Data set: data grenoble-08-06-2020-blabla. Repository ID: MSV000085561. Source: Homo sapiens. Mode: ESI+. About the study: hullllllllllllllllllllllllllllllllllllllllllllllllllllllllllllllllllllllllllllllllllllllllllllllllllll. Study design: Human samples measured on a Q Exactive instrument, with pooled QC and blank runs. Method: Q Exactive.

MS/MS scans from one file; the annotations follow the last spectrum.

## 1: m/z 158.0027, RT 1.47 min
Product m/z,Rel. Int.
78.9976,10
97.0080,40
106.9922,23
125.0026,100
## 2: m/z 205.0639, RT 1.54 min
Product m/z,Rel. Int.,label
56.0502,15,C3H6N+ (C4H7NO3S lost)
58.9957,6,C2H3S+ (C5H10N2O3 lost)
60.0451,4,C2H6NO+ (C5H7NO2S lost)
72.0450,3,
76.0222,4,C2H6NS+ (C5H7NO3 lost)
85.0111,44,C4H5S+ (C3H8N2O3 lost)
85.0289,10,C4H5O2+ (C3H8N2OS lost)
86.0323,6,
102.0375,100,C4H8NS+ (C3H5NO3 lost)
102.0552,62,C4H8NO2+ (C3H5NOS lost)
116.0166,12,C4H6NOS+ (C3H7NO2 lost)
130.0498,48,C5H8NO3+ (C2H5NS lost)
133.0078,3,
151.0180,3,
162.0218,5,C5H8NO3S+ (C2H5N lost)
188.0372,13,C7H10NO3S+ (NH3 lost)
205.0640,38,C7H13N2O3S+ precursor
## 3: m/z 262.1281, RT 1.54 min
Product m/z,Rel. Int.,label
58.0658,5,C3H8N+
59.0735,8,
60.0815,23,C3H10N+
85.0289,97,C4H5O2+ (C7H15NO4 lost)
103.0391,5,C4H7O3+ (C7H13NO3 lost)
144.1014,10,C7H14NO2+ (C4H6O4 lost)
175.0312,3,
203.0544,5,
218.1382,8,
262.1274,100,C11H20NO6+ precursor
## 4: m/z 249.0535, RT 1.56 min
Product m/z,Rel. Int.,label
56.0502,4,
58.9958,6,C2H3S+ (C6H10N2O5 lost)
70.0658,3,
76.0398,5,C2H6NO2+ (C6H7NO3S lost)
86.0970,5,C5H12N+ (C3HNO5S lost)
86.9905,5,C3H3OS+ (C5H10N2O4 lost)
88.0398,10,C3H6NO2+ (C5H7NO3S lost)
100.0218,40,C4H6NS+ (C4H7NO5 lost)
116.0165,21,C4H6NOS+ (C4H7NO4 lost)
116.0707,14,C5H10NO2+ (C3H3NO3S lost)
128.0164,3,
144.0113,9,C5H6NO2S+ (C3H7NO3 lost)
146.0267,24,C5H8NO2S+ (C3H5NO3 lost)
157.0428,5,C6H9N2OS+ (C2H4O4 lost)
162.0216,12,C5H8NO3S+ (C3H5NO2 lost)
203.0482,100,C7H11N2O3S+ (CH2O2 lost)
249.0534,21,C8H13N2O5S+ precursor
## 5: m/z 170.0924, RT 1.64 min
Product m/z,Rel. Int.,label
82.0655,4,C5H8N+ (C2H4N2O2 lost)
92.0498,5,C6H6N+ (CH6N2O2 lost)
93.0577,5,
100.0760,61,C5H10NO+ (C2H2N2O lost)
107.9598,4,
124.0763,2,
124.0869,7,C6H10N3+ (CH2O2 lost)
128.0701,3,C6H10NO2+ (CH2N2 lost)
128.9508,8,
142.0974,23,C6H12N3O+ (CO lost)
146.9612,10,
146.9815,2,
147.0244,2,
170.0928,100,C7H12N3O2+ precursor
## 6: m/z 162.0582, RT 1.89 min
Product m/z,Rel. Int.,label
60.0815,8,C3H10N+ (C3H2O2S lost)
73.0113,100,C3H5S+ (C3H7NO2 lost)
74.0065,5,C2H4NS+ (C4H8O2 lost)
84.9602,8,
85.0289,4,C4H5O2+ (C2H7NS lost)
103.0393,9,
116.9722,5,
132.9672,3,
145.0316,39,C6H9O2S+ (NH3 lost)
## 7: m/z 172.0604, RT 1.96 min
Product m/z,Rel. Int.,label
80.0501,7,C5H6N+ (C2H4O4 lost)
82.0657,53,C5H8N+ (C2H2O4 lost)
108.0446,9,C6H6NO+ (CH2O2 + H2O lost)
110.0603,12,C6H8NO+ (CH2O3 lost)
126.0548,5,C6H8NO2+ (CH2O2 lost)
136.0393,13,C7H6NO2+ (2 H2O lost)
148.9768,5,
154.0497,100,C7H8NO3+ (H2O lost)
172.0602,16,C7H10NO4+ precursor
## 8: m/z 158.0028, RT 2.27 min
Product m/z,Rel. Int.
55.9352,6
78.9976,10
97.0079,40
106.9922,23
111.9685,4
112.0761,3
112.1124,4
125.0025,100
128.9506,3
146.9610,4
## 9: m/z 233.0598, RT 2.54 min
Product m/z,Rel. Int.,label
97.0079,5,
137.0387,7,
147.0230,100,
165.0336,63,
183.0442,17,C12H7O2+ (C4H2 lost)
187.0545,5,
197.0386,11,
205.0648,22,C15H9O+ (CO lost)
215.0490,19,
233.0597,19,C16H9O2+ precursor
## 10: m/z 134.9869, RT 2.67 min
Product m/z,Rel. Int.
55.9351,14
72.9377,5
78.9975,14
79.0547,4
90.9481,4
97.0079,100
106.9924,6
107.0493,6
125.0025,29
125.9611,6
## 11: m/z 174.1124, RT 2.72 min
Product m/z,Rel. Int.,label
55.0549,4,
56.0501,4,C3H6N+ (C5H10O3 lost)
67.0548,5,C5H7+ (C3H9NO3 lost)
69.0706,5,C5H9+ (C3H7NO3 lost)
70.0658,8,C4H8N+ (C4H8O3 lost)
81.0703,4,C6H9+ (C2H7NO3 lost)
83.0861,5,C6H11+ (C2H5NO3 lost)
84.0451,3,
85.0652,3,
91.0547,3,
93.0701,16,C7H9+ (CH7NO3 lost)
94.0658,4,C6H8N+ (C2H8O3 lost)
95.0493,5,C6H7O+ (C2H9NO2 lost)
95.0857,15,C7H11+ (CH5NO3 lost)
96.0447,17,C5H6NO+ (C3H10O2 lost)
96.0812,9,C6H10N+ (C2H6O3 lost)
97.0082,3,
97.0653,10,C6H9O+ (C2H7NO2 lost)
106.0655,4,
110.0966,10,C7H12N+ (CH2O2 + H2O lost)
111.0806,8,C7H11O+ (CH5NO2 lost)
114.0917,4,
118.0653,9,
120.0238,4,
120.0809,6,C8H10N+ (3 H2O lost)
128.1071,5,C7H14NO+ (CH2O2 lost)
130.0492,4,
132.0807,14,
133.0073,6,
138.0912,100,C8H12NO+ (2 H2O lost)
139.0750,12,C8H11O2+ (H2O + NH3 lost)
145.0880,4,
146.0596,8,
156.1017,100,C8H14NO2+ (H2O lost)
159.1041,6,
174.1126,22,C8H16NO3+ precursor
## 12: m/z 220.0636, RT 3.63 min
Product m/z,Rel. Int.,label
56.0502,8,C3H6N+ (C5H8O4S lost)
81.0577,4,
84.0449,36,C4H6NO+ (C4H8O3S lost)
88.0397,100,C3H6NO2+ (C5H8O2S lost)
112.0396,8,C5H6NO2+ (C3H8O2S lost)
114.0371,3,
130.0498,93,C5H8NO3+ (C3H6OS lost)
174.0579,7,C7H12NO2S+ (CH2O2 lost)
178.0526,6,
## 13: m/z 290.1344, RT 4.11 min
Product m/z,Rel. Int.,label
55.0550,4,C4H7+
70.0294,35,C3H4NO+
72.0814,100,C4H10N+
74.0243,14,C2H4NO2+
84.0449,4,C4H6NO+
99.0558,7,C4H7N2O+ (C7H13NO5 lost)
100.0396,10,C4H6NO2+ (C7H14N2O4 lost)
117.0663,3,
118.0864,62,C5H12NO2+ (C6H8N2O4 lost)
127.0502,25,C5H7N2O2+ (C6H13NO4 lost)
128.0345,7,C5H6NO3+ (C6H14N2O3 lost)
129.1022,28,C6H13N2O+ (C5H7NO5 lost)
145.0607,34,C5H9N2O3+ (C6H11NO3 lost)
155.0450,3,
173.0556,38,C6H9N2O4+ (C5H11NO2 lost)
175.1076,20,C7H15N2O3+ (C4H5NO3 lost)
226.1182,47,
244.1287,7,
254.1133,7,C11H16N3O4+ (2 H2O lost)
272.1235,21,
290.1343,34,C11H20N3O6+ precursor
## 14: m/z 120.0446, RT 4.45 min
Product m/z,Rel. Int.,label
56.0503,15,
61.0403,5,
65.0393,16,C5H5+ (C2HNO lost)
72.0812,5,
74.0607,28,
78.9973,3,
84.9601,31,
92.0499,92,C6H6N+ (CO lost)
97.0080,7,
101.9407,3,
102.0551,7,
102.0917,3,
102.9706,6,
103.0544,5,
120.0445,100,C7H6NO+ precursor
## 15: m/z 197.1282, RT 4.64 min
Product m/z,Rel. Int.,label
70.0658,41,C4H8N+ (C6H9NO2 lost)
72.0814,100,C4H10N+ (C6H7NO2 lost)
82.0657,65,C5H8N+ (C5H9NO2 lost)
84.0811,3,
94.0656,11,C6H8N+ (C4H9NO2 lost)
95.0858,3,
108.0810,5,C7H10N+ (C3H7NO2 lost)
116.0708,18,C5H10NO2+ (C5H7N lost)
134.0964,37,C9H12N+ (CH5NO2 lost)
136.1120,38,C9H14N+ (CH3NO2 lost)
174.9845,5,
179.1179,4,C10H15N2O+ (H2O lost)
180.1016,45,C10H14NO2+ (NH3 lost)
197.1284,33,C10H17N2O2+ precursor
## 16: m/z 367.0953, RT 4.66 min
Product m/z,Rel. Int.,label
69.0454,4,C3H5N2+
70.0658,15,C4H8N+
71.0691,3,
86.0064,8,C3H4NS+
87.0268,6,C4H7S+
107.0494,13,C7H7O+
113.0349,4,C4H5N2O2+
114.0010,100,C4H4NOS+
114.0374,23,C5H8NS+
115.0049,29,
122.0602,5,C7H8NO+
128.0528,6,C6H10NS+
133.0283,5,C8H5O2+
134.0600,24,C8H8NO+
135.0634,17,
137.0054,5,C7H5OS+
160.0425,38,C6H10NO2S+
161.0459,5,
162.0547,3,
165.0657,4,
166.0694,3,
174.0568,3,
180.0473,3,
183.0584,4,C8H11N2OS+ (C8H8O5 lost)
189.0689,21,C7H13N2O2S+ (C9H6O4 lost)
191.0807,4,
208.0424,16,C10H10NO2S+ (C6H9NO4 lost)
209.0457,25,C10H9O5+ (C6H10N2OS lost)
211.0707,3,
235.0249,4,
243.1124,4,
273.0531,3,
323.1055,27,
349.0850,4,
350.0877,57,
367.0956,29,C16H19N2O6S+ precursor
## 17: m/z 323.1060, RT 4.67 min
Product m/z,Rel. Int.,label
69.0454,12,C3H5N2+
70.0658,3,C4H8N+
74.0066,4,C2H4NS+
76.0399,4,C2H6NO2+
87.0268,9,C4H7S+
100.0393,2,
107.0494,59,C7H7O+
114.0374,12,C5H8NS+
115.0217,3,C5H7OS+
122.0598,4,C7H8NO+
126.0372,6,C6H8NS+ (C9H11NO4 lost)
128.0528,9,C6H10NS+ (C9H9NO4 lost)
130.0496,3,
133.0283,5,C8H5O2+ (C7H14N2O2S lost)
136.0753,3,C8H10NO+ (C7H9NO3S lost)
143.0637,7,C6H11N2S+ (C9H8O4 lost)
160.0425,16,C6H10NO2S+ (C9H9NO2 lost)
162.0547,4,C9H8NO2+ (C6H11NO2S lost)
163.0867,3,C9H11N2O+ (C6H8O3S lost)
174.0580,4,C7H12NO2S+ (C8H7NO2 lost)
177.0326,4,C5H9N2O3S+ (C10H10O lost)
189.0690,77,C7H13N2O2S+ (C8H6O2 lost)
191.0813,4,C10H11N2O2+ (C5H8O2S lost)
229.0639,7,C9H13N2O3S+ (C6H6O lost)
255.0434,2,
277.1025,3,
295.1107,3,
298.0519,6,
305.0945,6,
323.1060,100,C15H19N2O4S+ precursor
## 18: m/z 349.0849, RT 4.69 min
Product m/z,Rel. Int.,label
70.0658,12,C4H8N+
86.0065,8,C3H4NS+
114.0011,100,C4H4NOS+
114.0373,7,C5H8NS+
134.0600,20,C8H8NO+
137.0054,8,C7H5OS+
137.0708,4,
160.0425,8,C6H10NO2S+ (C10H7NO3 lost)
165.0656,7,C8H9N2O2+ (C8H8O3S lost)
178.0319,4,C9H8NOS+ (C7H9NO4 lost)
180.0477,6,C9H10NOS+ (C7H7NO4 lost)
208.0426,22,C10H10NO2S+ (C6H7NO3 lost)
211.0712,8,C9H11N2O4+ (C7H6OS lost)
234.0217,7,C11H8NO3S+ (C5H9NO2 lost)
349.0847,14,C16H17N2O5S+ precursor

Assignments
1 (158.0027): No confident match or formula.
2 (205.0639): Composition C7H13N2O3S+; not identified further. Likely class: Carboxylic acids and derivatives.
Structure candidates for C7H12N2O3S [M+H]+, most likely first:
2-[(2-methyl-1,3-thiazolidine-4-carbonyl)amino]acetic acid, CC1NC(C(=O)NCC(=O)O)CS1 (18%)
C=CSCC(N)C(=O)NCC(=O)O (in silico) (8%)
something else (74%)
3 (262.1281): [M+H]+ of CAR 4:1;O2, C11H19NO6 (rule-based lipid annotation). Only the carbons, unsaturation and extra oxygens of the chain are known.
4 (249.0535): C8H13N2O5S+; most likely C8H12N2O5S as [M+H]+. No structure assigned. Likely class: Carboxylic acids and derivatives.
Structure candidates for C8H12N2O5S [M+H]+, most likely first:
CC1(C(=O)O)NC(C(=O)NCC(=O)O)CS1 (in silico) (17%)
O=C(O)CNC(=O)C1CSCC(C(=O)O)N1 (in silico) (3%)
something else (80%)
5 (170.0924): Composition C7H12N3O2+; not identified further.
6 (162.0582): Neutral formula C6H11NO2S ([M+H]+); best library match S-allyl-L-cysteine, SMILES C=CCSCC(N)C(=O)O. Belongs to Organic acids and derivatives > Carboxylic acids and derivatives.
7 (172.0604): Composition C7H10NO4+; not identified further.
8 (158.0028): Unknown.
9 (233.0598): Precursor ion composition C16H9O2+; no structure assigned.
10 (134.9869): No confident match or formula.
11 (174.1124): Composition C8H16NO3+; not identified further.
12 (220.0636): C8H14NO4S+; most likely C8H13NO4S as [M+H]+. No structure assigned. Likely class: Carboxylic acids and derivatives.
Structure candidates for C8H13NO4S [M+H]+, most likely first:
N-acetylalliin, C=CCS(=O)CC(NC(C)=O)C(=O)O (13%)
something else (87%)
13 (290.1344): C11H20N3O6+; most likely C11H19N3O6 as [M+H]+. No structure assigned. Likely class: Polypeptides.
Structure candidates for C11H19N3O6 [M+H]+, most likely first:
Asp-Gly-Val, CC(C)C(NC(=O)CNC(=O)C(N)CC(=O)O)C(=O)O (43%)
something else (57%)
14 (120.0446): Composition C7H6NO+; not identified further. Possibly formed in the source.
15 (197.1282): Composition C10H17N2O2+; not identified further.
16 (367.0953): C16H19N2O6S+; most likely C16H18N2O6S as [M+H]+. No structure assigned.
Structure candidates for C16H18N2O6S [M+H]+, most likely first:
CC1(C)SC2C(NC(=O)C(O)c3ccc(O)cc3)C(=O)N2C1C(=O)O (in silico) (16%)
4-Hydroxypenicillin V, CC1(C)SC2C(NC(=O)COc3ccc(O)cc3)C(=O)N2C1C(=O)O (3%)
something else (81%)
17 (323.1060): C15H19N2O4S+; most likely C15H18N2O4S as [M+H]+. No structure assigned.
18 (349.0849): C16H17N2O5S+; most likely C16H16N2O5S as [M+H]+. No structure assigned. Likely class: Peptidomimetics.
